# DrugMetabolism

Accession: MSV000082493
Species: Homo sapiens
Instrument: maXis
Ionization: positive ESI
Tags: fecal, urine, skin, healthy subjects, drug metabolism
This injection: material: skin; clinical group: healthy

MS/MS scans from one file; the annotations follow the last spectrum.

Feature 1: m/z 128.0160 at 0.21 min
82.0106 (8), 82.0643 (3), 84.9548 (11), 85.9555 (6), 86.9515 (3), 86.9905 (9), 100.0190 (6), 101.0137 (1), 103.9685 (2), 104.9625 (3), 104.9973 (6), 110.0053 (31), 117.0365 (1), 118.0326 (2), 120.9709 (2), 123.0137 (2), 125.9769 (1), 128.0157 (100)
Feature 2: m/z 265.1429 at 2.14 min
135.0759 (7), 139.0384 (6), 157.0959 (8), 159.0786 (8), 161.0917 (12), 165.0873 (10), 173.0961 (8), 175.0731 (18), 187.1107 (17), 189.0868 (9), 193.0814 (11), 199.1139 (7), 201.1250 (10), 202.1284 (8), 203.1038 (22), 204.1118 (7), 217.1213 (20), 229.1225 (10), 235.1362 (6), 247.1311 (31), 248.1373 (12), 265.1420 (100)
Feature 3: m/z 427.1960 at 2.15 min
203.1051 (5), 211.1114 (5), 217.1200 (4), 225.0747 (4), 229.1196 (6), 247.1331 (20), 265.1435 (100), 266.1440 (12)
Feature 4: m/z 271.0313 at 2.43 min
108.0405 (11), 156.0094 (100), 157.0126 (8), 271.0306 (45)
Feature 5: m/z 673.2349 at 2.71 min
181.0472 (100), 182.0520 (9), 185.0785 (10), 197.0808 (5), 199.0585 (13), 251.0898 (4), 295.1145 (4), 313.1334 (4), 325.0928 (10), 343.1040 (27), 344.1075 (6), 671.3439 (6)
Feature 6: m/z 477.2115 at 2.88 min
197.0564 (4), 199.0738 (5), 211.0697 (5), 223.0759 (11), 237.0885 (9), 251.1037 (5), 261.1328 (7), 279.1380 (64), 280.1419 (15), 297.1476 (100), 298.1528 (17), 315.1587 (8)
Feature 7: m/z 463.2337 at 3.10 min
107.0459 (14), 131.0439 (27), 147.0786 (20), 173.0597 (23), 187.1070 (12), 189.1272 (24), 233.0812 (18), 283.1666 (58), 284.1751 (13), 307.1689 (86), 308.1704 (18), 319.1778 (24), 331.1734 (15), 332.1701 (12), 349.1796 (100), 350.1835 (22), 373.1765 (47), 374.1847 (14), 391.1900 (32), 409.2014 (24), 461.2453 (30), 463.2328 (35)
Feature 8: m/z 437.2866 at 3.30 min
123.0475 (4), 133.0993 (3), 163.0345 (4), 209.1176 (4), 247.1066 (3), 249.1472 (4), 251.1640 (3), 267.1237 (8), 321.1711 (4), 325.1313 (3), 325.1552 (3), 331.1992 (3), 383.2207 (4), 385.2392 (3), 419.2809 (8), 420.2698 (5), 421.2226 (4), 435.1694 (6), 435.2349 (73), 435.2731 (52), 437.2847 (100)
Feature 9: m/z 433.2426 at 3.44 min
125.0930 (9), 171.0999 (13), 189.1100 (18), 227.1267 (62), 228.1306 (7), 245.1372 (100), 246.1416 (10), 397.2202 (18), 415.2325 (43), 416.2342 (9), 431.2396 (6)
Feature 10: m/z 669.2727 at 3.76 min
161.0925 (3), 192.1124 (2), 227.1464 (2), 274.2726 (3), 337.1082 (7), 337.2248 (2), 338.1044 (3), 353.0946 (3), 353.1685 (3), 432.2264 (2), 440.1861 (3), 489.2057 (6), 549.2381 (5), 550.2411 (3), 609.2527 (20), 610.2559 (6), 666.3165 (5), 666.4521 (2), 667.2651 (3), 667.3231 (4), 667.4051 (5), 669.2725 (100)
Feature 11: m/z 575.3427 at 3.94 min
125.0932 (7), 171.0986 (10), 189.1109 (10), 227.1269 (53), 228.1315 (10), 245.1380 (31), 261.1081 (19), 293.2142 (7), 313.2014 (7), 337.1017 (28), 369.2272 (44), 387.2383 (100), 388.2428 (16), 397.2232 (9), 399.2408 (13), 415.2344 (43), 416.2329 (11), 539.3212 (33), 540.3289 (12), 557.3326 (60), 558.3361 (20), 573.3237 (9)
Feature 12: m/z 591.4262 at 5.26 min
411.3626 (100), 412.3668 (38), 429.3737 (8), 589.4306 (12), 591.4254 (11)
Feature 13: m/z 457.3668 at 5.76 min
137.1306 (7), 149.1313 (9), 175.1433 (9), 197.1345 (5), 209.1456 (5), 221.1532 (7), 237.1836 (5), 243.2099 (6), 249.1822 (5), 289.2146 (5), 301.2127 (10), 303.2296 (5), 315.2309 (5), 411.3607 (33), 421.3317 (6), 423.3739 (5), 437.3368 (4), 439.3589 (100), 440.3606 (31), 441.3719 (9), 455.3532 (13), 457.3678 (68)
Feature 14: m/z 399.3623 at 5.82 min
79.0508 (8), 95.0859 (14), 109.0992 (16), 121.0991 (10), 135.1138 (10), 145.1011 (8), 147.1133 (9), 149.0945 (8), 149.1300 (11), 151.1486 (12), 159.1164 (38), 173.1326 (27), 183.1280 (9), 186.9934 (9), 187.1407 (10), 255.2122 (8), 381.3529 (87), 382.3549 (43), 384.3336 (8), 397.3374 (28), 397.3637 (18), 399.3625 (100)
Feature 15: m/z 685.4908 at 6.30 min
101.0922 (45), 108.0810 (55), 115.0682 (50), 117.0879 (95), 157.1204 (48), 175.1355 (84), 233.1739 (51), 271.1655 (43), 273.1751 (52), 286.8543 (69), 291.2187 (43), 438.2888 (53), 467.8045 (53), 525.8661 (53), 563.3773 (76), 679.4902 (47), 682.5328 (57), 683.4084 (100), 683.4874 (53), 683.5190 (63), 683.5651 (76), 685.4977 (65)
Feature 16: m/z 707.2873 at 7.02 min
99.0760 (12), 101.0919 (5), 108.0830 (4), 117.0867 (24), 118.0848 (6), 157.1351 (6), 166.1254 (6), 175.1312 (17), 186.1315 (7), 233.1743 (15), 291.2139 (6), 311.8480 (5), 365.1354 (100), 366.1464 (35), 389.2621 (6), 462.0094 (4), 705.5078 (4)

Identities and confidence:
1 (128.0160): Ion formula C5H6NOS+; adduct and structure open. Likely class: Pyridines and derivatives.
Peaks:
  128.0157 precursor
  110.0053 C5H4NS+ (H2O lost)
  86.9905 C3H3OS+ (C2H3N lost)
2 (265.1429): Ion formula C15H21O4+; adduct and structure open.
Peaks:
  265.1420 precursor
  247.1311 C15H19O3+ (H2O lost)
  229.1225 C15H17O2+ (2 H2O lost)
  217.1213 C14H17O2+ (CH4O2 lost)
  203.1038 C13H15O2+ (C2H6O2 lost)
  201.1250 C14H17O+ (CH2O2 + H2O lost)
  187.1107 C13H15O+ (C2H6O3 lost)
  175.0731 C11H11O2+ (C4H10O2 lost)
  173.0961 C12H13O+ (C3H8O3 lost)
  159.0786 C11H11O+
  139.0384 C7H7O3+
3 (427.1960): Ion C21H31O9+, likely [M+H]+ of C21H30O9; structure open.
Peaks:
  265.1435 C15H21O4+
  247.1331 C15H19O3+
  229.1196 C15H17O2+
  225.0747 C11H13O5+
  217.1200 C14H17O2+
  211.1114 C15H15O+
  203.1051 C13H15O2+
4 (271.0313): [M+H]+ of sulfamethizole (C9H10N4O2S2); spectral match. Cc1nnc(NS(=O)(=O)c2ccc(N)cc2)s1. Belongs to Benzenoids / Benzene and substituted derivatives.
5 (673.2349): Ion C30H41O17+, likely [M+H]+ of C30H40O17; structure open. Likely class: Tannins.
Peaks:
  343.1040 C15H19O9+
  325.0928 C15H17O8+
  295.1145 C15H19O6+
  251.0898 C13H15O5+
  199.0585 C9H11O5+
  197.0808 C10H13O4+
  185.0785 C9H13O4+
  181.0472 C9H9O4+
6 (477.2115): Ion C25H33O9+, likely [M+H]+ of C25H32O9; structure open.
Peaks:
  315.1587 C19H23O4+
  297.1476 C19H21O3+
  279.1380 C19H19O2+
  261.1328 C12H21O6+
  251.1037 C17H15O2+
  237.0885 C16H13O2+
  223.0759 C15H11O2+
  199.0738 C13H11O2+
7 (463.2337): Ion C25H35O8+, likely [M+H]+ of C25H34O8; structure open.
Peaks:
  463.2328 precursor
  409.2014 C25H29O5+ (3 H2O lost)
  391.1900 C25H27O4+ (H8O4 lost)
  373.1765 C25H25O3+ (H10O5 lost)
  349.1796 C23H25O3+
  331.1734 C16H27O7+
  283.1666 C19H23O2+
  233.0812 C13H13O4+
  189.1272 C13H17O+
  173.0597 C11H9O2+
  147.0786 C10H11O+
Chance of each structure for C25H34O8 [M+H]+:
  10% OCC1OC(OC(CCCCc2ccc(O)cc2)CCc2ccc(O)cc2)C(O)C(O)C1O
  90% other
8 (437.2866): Unassigned.
9 (433.2426): Tentative composition C21H37O9+.
Peaks:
  415.2325 C21H35O8+ (H2O lost)
  397.2202 C21H33O7+ (2 H2O lost)
  245.1372 C12H21O5+
  227.1267 C12H19O4+
  189.1100 C9H17O4+
  171.0999 C9H15O3+
10 (669.2727): Formula only (level 4): C36H39F3N2O7, [M+H]+.
Peaks:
  669.2725 precursor
  609.2527 C34H36F3N2O5+ (C2H4O2 lost)
  161.0925 C6H13N2O3+
11 (575.3427): Ion C29H51O11+, likely [M+H]+ of C29H50O11; structure open. Likely class: Glycerolipids.
Peaks:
  557.3326 C29H49O10+ (H2O lost)
  539.3212 C29H47O9+ (2 H2O lost)
  415.2344 C21H35O8+
  397.2232 C21H33O7+
  387.2383 C20H35O7+
  369.2272 C20H33O6+
  313.2014 C17H29O5+
  245.1380 C12H21O5+
  227.1269 C12H19O4+
  189.1109 C9H17O4+
12 (591.4262): Ion C35H59O7+, likely [M+H]+ of C35H58O7; structure open.
Peaks:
  591.4254 precursor
  429.3737 C29H49O2+
  411.3626 C29H47O+
Chance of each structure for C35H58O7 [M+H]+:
  47% CCC(CCC(C)C1CCC2C3C(=O)C=C4CC(OC5OC(CO)C(O)C(O)C5O)CCC4(C)C3CCC12C)C(C)C
  53% other
13 (457.3668): Ion formula C30H49O3+; adduct and structure open.
Peaks:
  457.3678 precursor
  439.3589 C30H47O2+ (H2O lost)
  411.3607 C29H47O+ (CH2O2 lost)
  315.2309 C21H31O2+
  303.2296 C20H31O2+
  301.2127 C20H29O2+
  289.2146 C19H29O2+
  249.1822 C16H25O2+
  243.2099 C18H27+
  237.1836 C15H25O2+
  221.1532 C14H21O2+
  149.1313 C11H17+
  137.1306 C10H17+
14 (399.3623): Ion formula C28H47O+; adduct and structure open. Likely class: Steroids and steroid derivatives.
Peaks:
  399.3625 precursor
  381.3529 C28H45+ (H2O lost)
  255.2122 C19H27+
  173.1326 C13H17+
  159.1164 C12H15+
  151.1486 C11H19+
  149.0945 C10H13O+
  145.1011 C11H13+
  121.0991 C9H13+
  109.0992 C8H13+
  95.0859 C7H11+
15 (685.4908): Not annotated.
16 (707.2873): C33H37F2N10O6+ fits the precursor and fragments; [M+H]+ of C33H36F2N10O6. Structure not assigned.
Peaks:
  118.0848 C5H12NO2+
  108.0830 C4H11FNO+
